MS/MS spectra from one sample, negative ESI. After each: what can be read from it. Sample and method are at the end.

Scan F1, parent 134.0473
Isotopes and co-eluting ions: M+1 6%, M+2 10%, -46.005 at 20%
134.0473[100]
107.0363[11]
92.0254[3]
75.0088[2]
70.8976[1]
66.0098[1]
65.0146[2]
Ion formula C5H4N5-; adduct and structure open. Observed at 6.1 min. Energy setting: 77.
Fragment ions: 65.0146 C3HN2-; 92.0254 C4H2N3-; 107.0363 C4H3N4-; 134.0473 precursor

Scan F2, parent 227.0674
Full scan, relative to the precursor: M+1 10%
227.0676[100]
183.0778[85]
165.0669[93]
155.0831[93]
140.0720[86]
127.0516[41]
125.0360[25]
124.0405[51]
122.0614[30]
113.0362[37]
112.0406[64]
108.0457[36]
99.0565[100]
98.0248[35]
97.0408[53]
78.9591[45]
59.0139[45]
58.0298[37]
Ion formula C9H11N2O5-; adduct and structure open. Likely class: Carboxylic acids and derivatives. Observed at 6.1 min. Energy setting: 77.
Fragment ions: 58.0298 C2H4NO-; 59.0139 C2H3O2-; 97.0408 C4H5N2O-; 98.0248 C4H4NO2-; 99.0565 C4H7N2O-; 108.0457 C6H6NO-; 112.0406 C5H6NO2-; 113.0362 C4H5N2O2-; 122.0614 C7H8NO-; 124.0405 C6H6NO2-; 125.0360 C5H5N2O2-; 127.0516 C5H7N2O2-; 140.0720 C7H10NO2-; 155.0831 C7H11N2O2-; 165.0669 C8H9N2O2-; 183.0778 C8H11N2O3-; 227.0676 precursor

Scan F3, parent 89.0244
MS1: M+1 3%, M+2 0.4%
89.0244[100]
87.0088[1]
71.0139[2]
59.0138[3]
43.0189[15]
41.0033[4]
Ion formula C3H5O3-; adduct and structure open. Observed at 6.2 min. Energy setting: 77.
Fragment ions: 41.0033 C2HO-; 43.0189 C2H3O-; 59.0138 C2H3O2-; 71.0139 C3H3O2-; 89.0244 precursor

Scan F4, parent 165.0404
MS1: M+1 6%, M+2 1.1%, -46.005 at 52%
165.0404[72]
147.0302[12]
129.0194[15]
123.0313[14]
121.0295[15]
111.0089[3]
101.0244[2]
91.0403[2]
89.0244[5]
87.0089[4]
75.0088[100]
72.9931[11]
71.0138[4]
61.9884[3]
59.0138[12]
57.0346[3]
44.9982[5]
Ion formula C5H9O6-; adduct and structure open. Observed at 6.2 min. Energy setting: 77.
Fragment ions: 44.9982 CHO2-; 59.0138 C2H3O2-; 71.0138 C3H3O2-; 72.9931 C2HO3-; 75.0088 C2H3O3-; 89.0244 C3H5O3-; 129.0194 C5H5O4-; 147.0302 C5H7O5-; 165.0404 precursor

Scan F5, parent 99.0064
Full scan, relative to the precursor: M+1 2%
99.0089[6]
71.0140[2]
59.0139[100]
Ion formula C4H3O3-; adduct and structure open. Observed at 6.2 min. Energy setting: 77.

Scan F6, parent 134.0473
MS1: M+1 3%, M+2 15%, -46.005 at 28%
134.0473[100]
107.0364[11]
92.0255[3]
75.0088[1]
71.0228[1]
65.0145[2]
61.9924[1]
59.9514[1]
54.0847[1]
Ion formula C5H4N5-; adduct and structure open. Observed at 6.2 min. Energy setting: 77.
Fragment ions: 65.0145 C3HN2-; 92.0255 C4H2N3-; 107.0364 C4H3N4-; 134.0473 precursor

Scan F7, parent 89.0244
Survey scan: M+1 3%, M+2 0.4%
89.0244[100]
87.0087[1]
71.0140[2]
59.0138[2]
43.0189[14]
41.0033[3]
Ion formula C3H5O3-; adduct and structure open. Observed at 6.2 min. Energy setting: 77.
Fragment ions: 41.0033 C2HO-; 43.0189 C2H3O-; 59.0138 C2H3O2-; 71.0140 C3H3O2-; 89.0244 precursor

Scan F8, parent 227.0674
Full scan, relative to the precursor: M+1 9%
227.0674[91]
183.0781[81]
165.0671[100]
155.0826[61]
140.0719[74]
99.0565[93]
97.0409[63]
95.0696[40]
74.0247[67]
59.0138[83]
Ion formula C9H11N2O5-; adduct and structure open. Observed at 6.2 min. Energy setting: 77.
Fragment ions: 59.0138 C2H3O2-; 74.0247 C2H4NO2-; 97.0409 C4H5N2O-; 99.0565 C4H7N2O-; 140.0719 C7H10NO2-; 155.0826 C7H11N2O2-; 165.0671 C8H9N2O2-; 183.0781 C8H11N2O3-; 227.0674 precursor

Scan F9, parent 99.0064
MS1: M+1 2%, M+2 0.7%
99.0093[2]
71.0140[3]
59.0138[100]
Ion formula C4H3O3-; adduct and structure open. Observed at 6.3 min. Energy setting: 77.

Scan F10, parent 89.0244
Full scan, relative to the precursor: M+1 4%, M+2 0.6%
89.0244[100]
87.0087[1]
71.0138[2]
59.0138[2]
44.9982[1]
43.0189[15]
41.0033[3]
Ion formula C3H5O3-; adduct and structure open. Observed at 6.3 min. Energy setting: 77.
Fragment ions: 41.0033 C2HO-; 43.0189 C2H3O-; 59.0138 C2H3O2-; 71.0138 C3H3O2-; 89.0244 precursor

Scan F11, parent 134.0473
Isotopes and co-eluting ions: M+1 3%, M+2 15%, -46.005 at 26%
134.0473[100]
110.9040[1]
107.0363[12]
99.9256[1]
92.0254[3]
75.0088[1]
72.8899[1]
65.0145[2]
Ion formula C5H4N5-; adduct and structure open. Observed at 6.3 min. Energy setting: 77.
Fragment ions: 65.0145 C3HN2-; 92.0254 C4H2N3-; 107.0363 C4H3N4-; 134.0473 precursor

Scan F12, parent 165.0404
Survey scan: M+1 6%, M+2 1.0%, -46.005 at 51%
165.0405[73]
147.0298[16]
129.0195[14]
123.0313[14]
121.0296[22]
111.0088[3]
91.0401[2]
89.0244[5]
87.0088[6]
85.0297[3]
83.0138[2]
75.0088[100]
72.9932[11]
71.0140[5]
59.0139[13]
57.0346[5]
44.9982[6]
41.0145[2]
Ion formula C5H9O6-; adduct and structure open. Observed at 6.3 min. Energy setting: 77.
Fragment ions: 44.9982 CHO2-; 57.0346 C3H5O-; 59.0139 C2H3O2-; 71.0140 C3H3O2-; 72.9932 C2HO3-; 75.0088 C2H3O3-; 87.0088 C3H3O3-; 89.0244 C3H5O3-; 129.0195 C5H5O4-; 147.0298 C5H7O5-; 165.0405 precursor

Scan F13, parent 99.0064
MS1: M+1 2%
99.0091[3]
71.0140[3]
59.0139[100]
Ion formula C4H3O3-; adduct and structure open. Observed at 6.4 min. Energy setting: 77.

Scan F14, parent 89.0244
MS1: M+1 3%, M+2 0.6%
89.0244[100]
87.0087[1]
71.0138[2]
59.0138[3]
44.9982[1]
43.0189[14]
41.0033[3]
Ion formula C3H5O3-; adduct and structure open. Observed at 6.4 min. Energy setting: 77.
Fragment ions: 41.0033 C2HO-; 43.0189 C2H3O-; 44.9982 CHO2-; 59.0138 C2H3O2-; 71.0138 C3H3O2-; 89.0244 precursor

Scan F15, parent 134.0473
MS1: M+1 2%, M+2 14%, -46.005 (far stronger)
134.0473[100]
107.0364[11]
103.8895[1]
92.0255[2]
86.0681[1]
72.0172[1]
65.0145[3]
Ion formula C5H4N5-; adduct and structure open. Observed at 6.4 min. Energy setting: 77.
Fragment ions: 65.0145 C3HN2-; 92.0255 C4H2N3-; 107.0364 C4H3N4-; 134.0473 precursor

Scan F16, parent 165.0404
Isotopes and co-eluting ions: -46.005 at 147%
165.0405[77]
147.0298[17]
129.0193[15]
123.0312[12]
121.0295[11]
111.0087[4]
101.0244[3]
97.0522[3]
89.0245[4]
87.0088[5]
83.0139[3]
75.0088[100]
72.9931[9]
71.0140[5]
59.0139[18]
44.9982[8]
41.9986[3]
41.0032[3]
Ion formula C5H9O6-; adduct and structure open. Likely class: Organooxygen compounds. Observed at 6.4 min. Energy setting: 77.
Fragment ions: 44.9982 CHO2-; 59.0139 C2H3O2-; 71.0140 C3H3O2-; 72.9931 C2HO3-; 75.0088 C2H3O3-; 87.0088 C3H3O3-; 129.0193 C5H5O4-; 147.0298 C5H7O5-; 165.0405 precursor

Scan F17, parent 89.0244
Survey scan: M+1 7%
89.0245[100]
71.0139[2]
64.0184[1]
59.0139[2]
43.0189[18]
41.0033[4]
Ion formula C3H5O3-; adduct and structure open. Observed at 6.4 min. Energy setting: 77.
Fragment ions: 41.0033 C2HO-; 43.0189 C2H3O-; 59.0139 C2H3O2-; 71.0139 C3H3O2-; 89.0245 precursor

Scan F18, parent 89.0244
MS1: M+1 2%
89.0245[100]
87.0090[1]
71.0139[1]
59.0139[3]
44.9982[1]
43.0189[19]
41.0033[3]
Ion formula C3H5O3-; adduct and structure open. Observed at 6.5 min. Energy setting: 77.
Fragment ions: 41.0033 C2HO-; 43.0189 C2H3O-; 59.0139 C2H3O2-; 71.0139 C3H3O2-; 89.0245 precursor

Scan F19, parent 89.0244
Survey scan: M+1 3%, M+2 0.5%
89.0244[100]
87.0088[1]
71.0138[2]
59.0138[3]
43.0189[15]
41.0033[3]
Ion formula C3H5O3-; adduct and structure open. Observed at 6.6 min. Energy setting: 77.
Fragment ions: 41.0033 C2HO-; 43.0189 C2H3O-; 59.0138 C2H3O2-; 71.0138 C3H3O2-; 89.0244 precursor

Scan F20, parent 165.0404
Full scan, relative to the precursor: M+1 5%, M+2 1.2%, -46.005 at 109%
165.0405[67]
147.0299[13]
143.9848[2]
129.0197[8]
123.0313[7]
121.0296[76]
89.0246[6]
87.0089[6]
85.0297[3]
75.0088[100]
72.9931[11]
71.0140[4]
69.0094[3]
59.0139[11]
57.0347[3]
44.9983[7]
Ion formula C5H9O6-; adduct and structure open. Likely class: Organooxygen compounds. Observed at 6.6 min. Energy setting: 77.
Fragment ions: 44.9983 CHO2-; 59.0139 C2H3O2-; 72.9931 C2HO3-; 75.0088 C2H3O3-; 87.0089 C3H3O3-; 89.0246 C3H5O3-; 129.0197 C5H5O4-; 147.0299 C5H7O5-; 165.0405 precursor

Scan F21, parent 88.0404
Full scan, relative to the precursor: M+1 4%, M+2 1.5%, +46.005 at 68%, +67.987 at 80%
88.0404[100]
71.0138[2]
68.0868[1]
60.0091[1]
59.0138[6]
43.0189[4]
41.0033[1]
Ion C3H6NO2-, likely [M-H]- of C3H7NO2; structure open. Observed at 6.6 min. Energy setting: 77.
Fragment ions: 41.0033 C2HO-; 43.0189 C2H3O-; 59.0138 C2H3O2-; 60.0091 CH2NO2-; 71.0138 C3H3O2-; 88.0404 precursor
Ranked candidates for C3H7NO2 [M-H]-: Alanine, CC(N)C(=O)O (0.36); beta-Alanine, NCCC(=O)O (0.09); Lactamide, CC(O)C(N)=O (0.07); Sarcosine, CNCC(=O)O (0.03); none of these (0.45)

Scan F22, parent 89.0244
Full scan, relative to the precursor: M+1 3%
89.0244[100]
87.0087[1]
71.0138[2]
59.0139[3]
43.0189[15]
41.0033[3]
Ion formula C3H5O3-; adduct and structure open. Observed at 6.7 min. Energy setting: 77.
Fragment ions: 41.0033 C2HO-; 43.0189 C2H3O-; 59.0139 C2H3O2-; 71.0138 C3H3O2-; 89.0244 precursor

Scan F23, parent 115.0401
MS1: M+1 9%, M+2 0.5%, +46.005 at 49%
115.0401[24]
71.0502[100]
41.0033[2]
Ion C5H7O3-, likely [M-H]- of C5H8O3; structure open. Observed at 6.7 min. Energy setting: 77.
Fragment ions: 71.0502 C4H7O-; 115.0401 precursor
Ranked candidates for C5H8O3 [M-H]-: 4-hydroxypent-2-enoic acid, CC(O)C=CC(=O)O (0.15); alpha-Ketoisovaleric acid, CC(C)C(=O)C(=O)O (0.08); 3-Oxopentanoic acid, CCC(=O)CC(=O)O (0.05); none of these (0.72)

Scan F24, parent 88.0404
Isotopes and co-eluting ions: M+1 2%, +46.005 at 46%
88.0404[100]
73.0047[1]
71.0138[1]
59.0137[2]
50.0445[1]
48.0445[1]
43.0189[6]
Ion C3H6NO2-, likely [M-H]- of C3H7NO2; structure open. Observed at 6.7 min. Energy setting: 77.
Fragment ions: 43.0189 C2H3O-; 59.0137 C2H3O2-; 71.0138 C3H3O2-; 88.0404 precursor
Ranked candidates for C3H7NO2 [M-H]-: Alanine, CC(N)C(=O)O (0.34); beta-Alanine, NCCC(=O)O (0.09); Lactamide, CC(O)C(N)=O (0.07); Sarcosine, CNCC(=O)O (0.03); none of these (0.47)

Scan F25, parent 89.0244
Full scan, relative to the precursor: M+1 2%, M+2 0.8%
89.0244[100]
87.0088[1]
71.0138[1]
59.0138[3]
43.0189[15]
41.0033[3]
Ion formula C3H5O3-; adduct and structure open. Observed at 6.8 min. Energy setting: 77.
Fragment ions: 41.0033 C2HO-; 43.0189 C2H3O-; 59.0138 C2H3O2-; 71.0138 C3H3O2-; 89.0244 precursor

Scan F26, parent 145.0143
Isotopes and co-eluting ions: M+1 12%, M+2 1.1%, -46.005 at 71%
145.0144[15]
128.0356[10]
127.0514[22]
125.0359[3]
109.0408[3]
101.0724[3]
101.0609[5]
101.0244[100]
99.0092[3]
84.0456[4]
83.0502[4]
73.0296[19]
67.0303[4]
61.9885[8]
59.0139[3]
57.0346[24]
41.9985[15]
Ion formula C5H5O5-; adduct and structure open. Observed at 6.8 min. Energy setting: 77.
Fragment ions: 57.0346 C3H5O-; 73.0296 C3H5O2-; 101.0244 C4H5O3-; 145.0144 precursor

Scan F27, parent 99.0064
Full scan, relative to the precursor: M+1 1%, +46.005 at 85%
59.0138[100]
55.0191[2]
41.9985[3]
Ion formula C4H3O3-; adduct and structure open. Observed at 6.8 min. Energy setting: 77.

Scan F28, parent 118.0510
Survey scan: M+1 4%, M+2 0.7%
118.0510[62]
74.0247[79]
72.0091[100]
Ion formula C4H8NO3-; adduct and structure open. Observed at 6.8 min. Energy setting: 77.
Fragment ions: 72.0091 C2H2NO2-; 74.0247 C2H4NO2-; 118.0510 precursor

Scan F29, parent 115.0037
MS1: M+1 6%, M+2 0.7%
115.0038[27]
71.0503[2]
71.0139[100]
Ion formula C4H3O4-; adduct and structure open. Observed at 6.8 min. Energy setting: 77.
Fragment ions: 71.0139 C3H3O2-; 115.0038 precursor

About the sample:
Organism or sample type: Mus musculus
Mass spectrometer: Thermo orbitrap exploris 240
Time: 2 h
Genotype: MBC knockout
Treatment: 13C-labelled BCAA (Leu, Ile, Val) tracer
Material: differentiated brown adipocytes
Run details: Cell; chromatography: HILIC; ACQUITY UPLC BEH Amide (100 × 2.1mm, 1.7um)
Dataset: 13C BCAA tracing in differentiated brown adipocyte
